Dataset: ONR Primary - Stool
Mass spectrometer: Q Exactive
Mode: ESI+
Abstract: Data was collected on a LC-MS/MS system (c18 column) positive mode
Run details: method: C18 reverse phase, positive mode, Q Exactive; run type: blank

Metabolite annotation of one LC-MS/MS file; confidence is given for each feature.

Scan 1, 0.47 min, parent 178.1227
strong (>30%): 119.049 [C8H7O+ (C3H9N lost)] 178.123 [C11H16NO+ (precursor)]
medium (5-30%): 58.066 [C3H8N+] 91.054 [C7H7+ (C4H9NO lost)] 155.974
weak (<5%): 71.018 88.022
Annotation: Composition C11H16NO+; not identified further.
Possible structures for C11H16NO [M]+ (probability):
  (3-formylphenyl)methyl-trimethylazanium, C[N+](C)(C)Cc1cccc(C=O)c1: 0.18
  (2-formylphenyl)methyl-trimethylazanium, C[N+](C)(C)Cc1ccccc1C=O: 0.18
  trimethyl(phenacyl)azanium, C[N+](C)(C)CC(=O)c1ccccc1: 0.16
  (4-formylphenyl)methyl-trimethylazanium, C[N+](C)(C)Cc1ccc(C=O)cc1: 0.04
  other: 0.44

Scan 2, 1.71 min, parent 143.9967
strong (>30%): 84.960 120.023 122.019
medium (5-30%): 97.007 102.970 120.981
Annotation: Unknown.

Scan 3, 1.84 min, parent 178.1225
strong (>30%): 119.049 [C8H7O+ (C3H9N lost)] 178.122 [C11H16NO+ (precursor)]
medium (5-30%): 58.066 [C3H8N+] 88.021 91.054 [C7H7+ (C4H9NO lost)] 102.948 155.975
weak (<5%): 60.000 69.936 149.187 168.080
Annotation: Composition C11H16NO+; not identified further.
Possible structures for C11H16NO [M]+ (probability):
  (3-formylphenyl)methyl-trimethylazanium, C[N+](C)(C)Cc1cccc(C=O)c1: 0.27
  (2-formylphenyl)methyl-trimethylazanium, C[N+](C)(C)Cc1ccccc1C=O: 0.27
  trimethyl(phenacyl)azanium, C[N+](C)(C)CC(=O)c1ccccc1: 0.16
  (4-formylphenyl)methyl-trimethylazanium, C[N+](C)(C)Cc1ccc(C=O)cc1: 0.04
  other: 0.26

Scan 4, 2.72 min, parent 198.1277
strong (>30%): 91.054 [C7H7+]
medium (5-30%): 74.097 115.964 174.985
weak (<5%): 198.127 [C14H16N+ (precursor)]
Annotation: Composition C14H16N+; not identified further. Likely class: Benzene and substituted derivatives.

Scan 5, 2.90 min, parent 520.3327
strong (>30%): 89.060 [C4H9O2+ (*CCOCCO)] 133.086 [C6H13O3+ (*CCOCCOCCO)]
medium (5-30%): 70.943 177.112 [C8H17O4+ (*CCOCCOCCOCCO)]
weak (<5%): 490.570
Annotation: undecaethylene glycol, OCCOCCOCCOCCOCCOCCOCCOCCOCCOCCOCCO; C22H46O12, [M+NH4]+. No standard was run. Likely class: Organooxygen compounds.
Possible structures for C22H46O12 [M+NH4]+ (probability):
  undecaethylene glycol, OCCOCCOCCOCCOCCOCCOCCOCCOCCOCCOCCO: 0.95
  other: 0.05

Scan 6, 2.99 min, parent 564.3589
strong (>30%): 89.060 [C4H9O2+ (*CCOCCO)] 133.086 [C6H13O3+ (*CCOCCOCCO)]
medium (5-30%): 70.062 87.044 [C4H7O2+] 177.113 [C8H17O4+ (*CCOCCOCCOCCO)] 245.277
weak (<5%): 70.887
Annotation: dodecaethylene glycol, OCCOCCOCCOCCOCCOCCOCCOCCOCCOCCOCCOCCO; C24H50O13, [M+NH4]+. No standard was run. Likely class: Organooxygen compounds.
Possible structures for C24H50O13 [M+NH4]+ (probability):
  dodecaethylene glycol, OCCOCCOCCOCCOCCOCCOCCOCCOCCOCCOCCOCCO: 0.96
  other: 0.04

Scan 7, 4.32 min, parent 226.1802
strong (>30%): 81.070 [C6H9+] 83.086 [C6H11+] 163.148 [C12H19+ (CH5NO2 lost)] 180.175 [C12H22N+ (CH2O2 lost)] 226.180 [C13H24NO2+ (precursor)]
medium (5-30%): 55.055 [C4H7+] 57.071 [C4H9+] 69.070 [C5H9+] 93.070 [C7H9+] 95.085 [C7H11+] 97.101 [C7H13+] 107.086 [C8H11+] 121.101 [C9H13+] 181.159 [C12H21O+ (CH3NO lost)]
Annotation: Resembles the [M+H-H2O]+ spectrum of FA 13:1;O2 (m/z 227.1642); the precursor differs by +HN -O. 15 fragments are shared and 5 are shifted. Ion formula C13H24NO2+. Suggests O replaced by NH (such as acid to amide). The formula is firmer than the structure.

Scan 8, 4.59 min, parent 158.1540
strong (>30%): 102.091 [C5H12NO+ (C4H8 lost)] 158.154 [C9H20NO+ (precursor)]
medium (5-30%): 57.070 [C4H9+]
weak (<5%): 117.959
Annotation: Ion C9H20NO+, likely [M+H]+ of C9H19NO; structure open.

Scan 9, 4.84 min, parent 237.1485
strong (>30%): 191.143 [C13H19O+ (CH2O2 lost)]
medium (5-30%): 173.132 [C13H17+ (CH2O2 + H2O lost)] 219.138 [C14H19O2+ (H2O lost)] 237.148 [C14H21O3+ (precursor)]
Annotation: Composition C14H21O3+; not identified further.

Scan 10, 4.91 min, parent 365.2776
strong (>30%): 126.052 [C4H9NNaO2+] 240.233 [C15H30NO+] 262.214 [C15H29NNaO+] 307.272 [C17H36N2NaO+ (C2H2O2 lost)] 365.277 [C19H38N2NaO3+ (precursor)]
medium (5-30%): 66.955 81.051 206.928
Annotation: [M+Na]+ of C19H38N2O3: Lauramidopropyl betaine, CCCCCCCCCCCC(=O)NCCC[N+](C)(C)CC(=O)[O-], or an isomer much like it. Likely class: Carboxylic acids and derivatives.
Possible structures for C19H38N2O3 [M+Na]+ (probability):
  Lauramidopropyl betaine, CCCCCCCCCCCC(=O)NCCC[N+](C)(C)CC(=O)[O-]: 0.94
  other: 0.06

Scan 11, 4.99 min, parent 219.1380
strong (>30%): 219.138 [C14H19O2+ (precursor)]
medium (5-30%): 163.075 [C10H11O2+ (C4H8 lost)] 177.127 [C12H17O+ (C2H2O lost)] 191.143 [C13H19O+ (CO lost)] 205.122 [C13H17O2+ (CH2 lost)]
weak (<5%): 68.914 101.932 162.935 173.132 [C13H17+ (CH2O2 lost)]
Annotation: Composition C14H19O2+; not identified further.
Possible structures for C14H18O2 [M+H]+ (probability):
  3-butyl-3,6-dimethyl-1-benzofuran-2-one, CCCCC1(C)C(=O)Oc2cc(C)ccc21: 0.15
  2-[4-(3-methylbut-2-enyl)phenyl]propanoic acid, CC(C)=CCc1ccc(C(C)C(=O)O)cc1: 0.08
  6-hydroxy-1,1,3,3-tetramethyl-2H-indene-5-carbaldehyde, CC1(C)CC(C)(C)c2cc(C=O)c(O)cc21: 0.03
  2,2,7-trimethyl-5,8-dimethylidene-3,4-dihydrochromen-6-ol, C=c1c(O)c(C)c(=C)c2c1CCC(C)(C)O2: 0.03
  other: 0.71

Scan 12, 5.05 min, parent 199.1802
strong (>30%): 74.097 [C4H12N+] 100.075 [C5H10NO+ (C6H13N lost)] 117.960 199.180 [C11H23N2O+ (precursor)]
medium (5-30%): 91.054 [C7H7+] 115.964 116.962 134.972 135.970 158.154 [C9H20NO+ (C2H3N lost)] 158.961
weak (<5%): 50.018 125.146
Annotation: Ion C11H23N2O+, likely [M+H]+ of C11H22N2O; structure open. Likely class: Organic carbonic acids and derivatives.
Possible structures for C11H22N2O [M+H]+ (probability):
  3-cyclohexyl-1,1-diethylurea, CCN(CC)C(=O)NC1CCCCC1: 0.38
  other: 0.62

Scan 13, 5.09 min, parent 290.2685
strong (>30%): 242.248 [C15H32NO+ (CH4O2 lost)] 290.268 [C16H36NO3+ (precursor)]
medium (5-30%): 56.050 [C3H6N+] 58.066 [C3H8N+] 74.060 [C3H8NO+] 88.076 [C4H10NO+] 122.081 [C4H12NO3+]
weak (<5%): 57.070 [C4H9+] 71.086 [C5H11+] 86.060 [C4H8NO+] 118.086 [C5H12NO2+] 243.251 272.258 [C16H34NO2+ (H2O lost)]
Annotation: Ion C16H36NO3+, likely [M+H]+ of C16H35NO3; structure open. Likely class: Organonitrogen compounds.
Possible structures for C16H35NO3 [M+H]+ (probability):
  N,N-bis(2-hydroxyethyl)dodecan-1-amine oxide, CCCCCCCCCCCC[N+]([O-])(CCO)CCO: 0.49
  other: 0.51

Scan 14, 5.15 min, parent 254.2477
strong (>30%): 254.248 [C16H32NO+ (precursor)]
medium (5-30%): 86.060 [C4H8NO+] 100.076 [C5H10NO+]
weak (<5%): 57.070 [C4H9+] 61.912 71.086 [C5H11+] 94.878 212.241 240.827
Annotation: Composition C16H32NO+; not identified further.

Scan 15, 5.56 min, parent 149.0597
strong (>30%): 121.028 [C7H5O2+ (C2H4 lost)]
medium (5-30%): 149.060 [C9H9O2+ (precursor)]
Annotation: Composition C9H9O2+; not identified further.

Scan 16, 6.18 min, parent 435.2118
strong (>30%): 115.075 [C6H11O2+] 146.982 [C2H5NaO4P+] 321.142 [C12H27NaO6P+]
medium (5-30%): 53.001 [C3HO+] 145.885 221.055 [C6H15NaO5P+] 334.698 344.116 428.812
Annotation: Ion C18H37NaO8P+, likely [M+Na]+ of C18H37O8P; structure open. Likely class: Organic phosphoric acids and derivatives.
Possible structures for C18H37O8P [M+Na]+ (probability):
  bis(2-butoxyethyl) 2-(4-oxobutoxy)ethyl phosphate, CCCCOCCOP(=O)(OCCOCCCC)OCCOCCCC=O: 0.11
  CCCCOCCOP(=O)(OCCOCCCC)OCCOC(=O)CCC (in silico): 0.08
  CCCCOCCOP(=O)(OCCOCCCC)OCCOC(=O)C(C)C (in silico): 0.03
  other: 0.78

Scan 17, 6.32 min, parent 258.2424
strong (>30%): 230.248 [C14H32NO+ (CO lost)] 240.232 [C15H30NO+ (H2O lost)] 258.242 [C15H32NO2+ (precursor)]
medium (5-30%): 57.070 [C4H9+] 58.066 [C3H8N+] 62.060 [C2H8NO+] 71.086 [C5H11+] 72.044 [C3H6NO+] 92.993 109.988 140.068 212.236 [C14H30N+ (CH2O2 lost)]
Annotation: Ion C15H32NO2+, likely [M+H]+ of C15H31NO2; structure open. Likely class: Carboxylic acids and derivatives.
Possible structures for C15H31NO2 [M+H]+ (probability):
  CCCCCCCCCCCCN(C=O)CCO (in silico): 0.20
  other: 0.80

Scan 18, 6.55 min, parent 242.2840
strong (>30%): 57.070 [C4H9+] 242.284 [C16H36N+ (precursor)]
medium (5-30%): 71.086 [C5H11+] 85.101 [C6H13+]
Annotation: Composition C16H36N+; not identified further. Likely class: Organonitrogen compounds.

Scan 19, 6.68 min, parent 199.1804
strong (>30%): 74.097 [C4H12N+] 100.076 [C5H10NO+ (C6H13N lost)] 117.960 199.180 [C11H23N2O+ (precursor)]
medium (5-30%): 75.945 91.054 [C7H7+] 115.964 116.962 134.972 135.970 163.984
weak (<5%): 180.991
Annotation: Ion C11H23N2O+, likely [M+H]+ of C11H22N2O; structure open. Likely class: Organic carbonic acids and derivatives.
Possible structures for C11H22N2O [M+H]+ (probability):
  3-cyclohexyl-1,1-diethylurea, CCN(CC)C(=O)NC1CCCCC1: 0.38
  other: 0.62

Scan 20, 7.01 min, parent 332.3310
strong (>30%): 91.054 [C7H7+] 332.331 [C23H42N+ (precursor)]
medium (5-30%): 58.066 [C3H8N+] 74.975 117.849 222.040 240.268 [C16H34N+ (C7H8 lost)] 262.886
weak (<5%): 62.088
Annotation: [M]+ of C23H42N: Benzyl-dimethyl-tetradecylammonium, CCCCCCCCCCCCCC[N+](C)(C)Cc1ccccc1, or an isomer much like it. Likely class: Benzene and substituted derivatives.
Possible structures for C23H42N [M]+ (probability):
  Benzyl-dimethyl-tetradecylammonium, CCCCCCCCCCCCCC[N+](C)(C)Cc1ccccc1: 0.93
  other: 0.07

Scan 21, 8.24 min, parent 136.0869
strong (>30%): 109.076 [C6H9N2+ (HCN lost)] 136.087 [C7H10N3+ (precursor)]
medium (5-30%): 70.942 94.065 [C6H8N+ (CH2N2 lost)] 95.060 [C5H7N2+ (C2H3N lost)]
weak (<5%): 118.064
Annotation: Composition C7H10N3+; not identified further.

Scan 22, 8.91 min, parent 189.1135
strong (>30%): 148.087 [C8H10N3+ (C2H3N lost)] 189.114 [C10H13N4+ (precursor)]
medium (5-30%): 107.061 [C6H7N2+ (C4H6N2 lost)] 149.024 149.083 [C7H9N4+ (C3H4 lost)] 172.088 [C10H10N3+ (NH3 lost)] 173.082 [C9H9N4+ (CH4 lost)]
weak (<5%): 121.010
Annotation: Composition C10H13N4+; not identified further.

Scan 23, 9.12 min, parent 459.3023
strong (>30%): 235.051 [C12H12O3P+] 291.114 [C16H20O3P+] 347.177 [C20H28O3P+]
medium (5-30%): 57.070 [C4H9+] 292.117 302.122 348.182 403.240 [C24H36O3P+ (C4H8 lost)]
Annotation: Ion C28H44O3P+, likely [M+H]+ of C28H43O3P; structure open. Likely class: Benzene and substituted derivatives.
Possible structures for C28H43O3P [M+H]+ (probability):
  bis(2,4-ditert-butylphenyl) hydrogen phosphite, CC(C)(C)c1ccc(OP(O)Oc2ccc(C(C)(C)C)cc2C(C)(C)C)c(C(C)(C)C)c1: 0.49
  bis(3,5-ditert-butylphenyl) hydrogen phosphite, CC(C)(C)c1cc(OP(O)Oc2cc(C(C)(C)C)cc(C(C)(C)C)c2)cc(C(C)(C)C)c1: 0.03
  bis(3,4-ditert-butylphenyl) hydrogen phosphite, CC(C)(C)c1ccc(OP(O)Oc2ccc(C(C)(C)C)c(C(C)(C)C)c2)cc1C(C)(C)C: 0.03
  other: 0.45

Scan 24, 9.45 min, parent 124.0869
strong (>30%): 124.087 [C6H10N3+ (precursor)]
medium (5-30%): 83.060 [C4H7N2+ (C2H3N lost)] 84.044
weak (<5%): 84.056 [C3H6N3+ (C3H4 lost)] 107.060 [C6H7N2+ (NH3 lost)]
Annotation: Composition C6H10N3+; not identified further. Likely class: Diazines.

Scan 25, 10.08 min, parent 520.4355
strong (>30%): 177.054 [C10H9O3+]
medium (5-30%): 57.070 [C4H9+] 149.060 [C9H9O2+] 297.038
weak (<5%): 155.930
Annotation: Ion C32H58NO4+, likely [M+NH4]+ of C32H54O4; structure open.

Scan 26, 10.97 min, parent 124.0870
strong (>30%): 124.087 [C6H10N3+ (precursor)]
medium (5-30%): 83.061 [C4H7N2+ (C2H3N lost)] 107.060 [C6H7N2+ (NH3 lost)]
weak (<5%): 84.044
Annotation: Composition C6H10N3+; not identified further. Likely class: Diazines.

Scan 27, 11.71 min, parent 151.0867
strong (>30%): 151.087 [C8H11N2O+ (precursor)]
medium (5-30%): 68.050 [C4H6N+ (C4H5NO lost)] 70.029 [C3H4NO+ (C5H7N lost)] 109.076 [C6H9N2+ (C2H2O lost)] 110.060 [C6H8NO+ (C2H3N lost)] 110.072 123.092 [C7H11N2+ (CO lost)] 135.055 [C7H7N2O+ (CH4 lost)]
weak (<5%): 82.065 [C5H8N+ (C3H3NO lost)] 88.004 89.060 124.087 133.076 [C8H9N2+ (H2O lost)] 134.071
Annotation: Composition C8H11N2O+; not identified further.

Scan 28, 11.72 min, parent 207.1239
strong (>30%): 115.964 148.087 [C8H10N3+ (C2H5NO lost)] 165.114 [C8H13N4+ (C2H2O lost)] 166.098 [C8H12N3O+ (C2H3N lost)] 207.125 [C10H15N4O+ (precursor)]
medium (5-30%): 83.060 [C4H7N2+] 84.044 [C4H6NO+] 124.087 [C6H10N3+ (C4H5NO lost)] 133.974 184.002 190.098 [C10H12N3O+ (NH3 lost)]
weak (<5%): 125.071 [C6H9N2O+ (C4H6N2 lost)] 149.071 [C8H9N2O+ (C2H6N2 lost)] 165.077 [C7H9N4O+ (C3H6 lost)]
Annotation: Composition C10H15N4O+; not identified further.

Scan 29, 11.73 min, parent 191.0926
strong (>30%): 191.093 [C9H11N4O+ (precursor)]
medium (5-30%): 107.060 [C6H7N2+ (C3H4N2O lost)] 108.056 [C5H6N3+ (C4H5NO lost)] 109.040 [C5H5N2O+ (C4H6N2 lost)] 148.087 [C8H10N3+ (HNCO lost)] 149.082 [C7H9N4+ (C2H2O lost)] 150.066 [C7H8N3O+ (C2H3N lost)] 173.082 [C9H9N4+ (H2O lost)]
weak (<5%): 110.060 [C6H8NO+ (C3H3N3 lost)] 149.071 [C8H9N2O+ (CH2N2 lost)] 149.108 150.077 150.103 163.098 [C8H11N4+ (CO lost)]
Annotation: Composition C9H11N4O+; not identified further.

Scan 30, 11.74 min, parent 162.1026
strong (>30%): 162.103 [C9H12N3+ (precursor)]
medium (5-30%): 122.071 [C6H8N3+ (C3H4 lost)] 122.084 [C7H10N2+•] 135.092 [C8H11N2+ (HCN lost)]
weak (<5%): 110.071 [C5H8N3+ (C4H4 lost)] 111.968 119.060 [C7H7N2+ (C2H5N lost)] 120.055 [C6H6N3+ (C3H6 lost)] 121.076 [C7H9N2+ (C2H3N lost)] 123.079 134.071 [C7H8N3+ (C2H4 lost)] 136.087 [C7H10N3+ (C2H2 lost)] 140.082 145.076 [C9H9N2+ (NH3 lost)]
Annotation: Composition C9H12N3+; not identified further.
